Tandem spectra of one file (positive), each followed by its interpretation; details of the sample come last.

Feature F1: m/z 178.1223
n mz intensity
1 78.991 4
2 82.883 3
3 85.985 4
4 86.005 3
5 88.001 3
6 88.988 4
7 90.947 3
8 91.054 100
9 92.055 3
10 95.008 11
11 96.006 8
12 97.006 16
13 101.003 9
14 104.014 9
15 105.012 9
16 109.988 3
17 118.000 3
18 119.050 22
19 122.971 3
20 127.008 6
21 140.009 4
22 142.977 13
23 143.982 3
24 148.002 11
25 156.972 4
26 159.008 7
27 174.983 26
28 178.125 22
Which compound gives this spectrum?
Ion formula C11H16NO+; adduct and structure open. RT = 100 s

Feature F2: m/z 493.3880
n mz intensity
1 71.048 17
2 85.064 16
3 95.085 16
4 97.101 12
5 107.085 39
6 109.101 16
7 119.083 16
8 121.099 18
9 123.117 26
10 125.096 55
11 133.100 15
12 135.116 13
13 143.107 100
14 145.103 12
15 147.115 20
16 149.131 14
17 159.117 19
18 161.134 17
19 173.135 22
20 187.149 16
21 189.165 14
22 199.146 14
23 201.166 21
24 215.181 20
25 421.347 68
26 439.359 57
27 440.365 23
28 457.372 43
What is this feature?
Ion C30H53O5+, likely [M+H]+ of C30H52O5; structure open. Class: Prenol lipids. RT = 237 s.
Ranked candidates for C30H52O5 [M+H]+: CC(C)(O)C1CCC(C)(C2(O)CCC3(C)C2CC(O)C2C4(C)CCC(O)C(C)(C)C4CCC23C)O1 (6%); CC(C)(O)C1CCC(C)(C2(O)CCC3(C)C2C(O)CC2C4(C)CCC(O)C(C)(C)C4CCC23C)O1 (5%); not listed (89%)

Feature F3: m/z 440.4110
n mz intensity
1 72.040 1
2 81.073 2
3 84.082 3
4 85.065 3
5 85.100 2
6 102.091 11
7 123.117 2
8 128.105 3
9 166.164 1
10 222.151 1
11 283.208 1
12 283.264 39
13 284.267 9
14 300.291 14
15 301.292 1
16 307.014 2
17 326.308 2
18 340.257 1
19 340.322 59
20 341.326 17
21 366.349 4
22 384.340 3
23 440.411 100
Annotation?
Ion C27H54NO3+, likely [M+H]+ of C27H53NO3; structure open. RT = 243 s.
Ranked candidates for C27H53NO3 [M+H]+: CCCCCCCCCCCCCCCC(=O)OCCN1C(C)(C)CC(O)CC1(C)C (in silico) (20%); not listed (80%)

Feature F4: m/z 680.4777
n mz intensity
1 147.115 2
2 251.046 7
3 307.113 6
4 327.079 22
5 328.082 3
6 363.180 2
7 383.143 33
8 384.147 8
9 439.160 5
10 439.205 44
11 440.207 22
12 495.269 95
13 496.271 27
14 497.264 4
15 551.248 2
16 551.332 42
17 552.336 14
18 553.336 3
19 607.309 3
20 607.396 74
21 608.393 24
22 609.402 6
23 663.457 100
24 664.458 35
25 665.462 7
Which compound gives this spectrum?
Ion formula C42H67NO4P+; adduct and structure open. Class: Organic phosphoric acids and derivatives. RT = 413 s

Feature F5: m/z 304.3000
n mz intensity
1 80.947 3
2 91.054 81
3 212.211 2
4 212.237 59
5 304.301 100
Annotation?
[M]+ of C21H38N: Benzododecinium, CCCCCCCCCCCC[N+](C)(C)Cc1ccccc1, or an isomer much like it. Class: Benzene and substituted derivatives. RT = 462 s.
Ranked candidates for C21H38N [M]+: Benzododecinium, CCCCCCCCCCCC[N+](C)(C)Cc1ccccc1 (49%); not listed (51%)

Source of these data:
Acquired on: Maxis II HD Bruker q-TOF
Study design: A library of pure natural product standards isolated from various species was analyzed by untargeted LC-MS/MS in positive ion mode to build spectral libraries. of 96-well plates were pooled by column, and blank runs are included.
Preparation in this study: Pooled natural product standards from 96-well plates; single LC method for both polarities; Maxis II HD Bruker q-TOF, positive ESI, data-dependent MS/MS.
Run type: standard
Title: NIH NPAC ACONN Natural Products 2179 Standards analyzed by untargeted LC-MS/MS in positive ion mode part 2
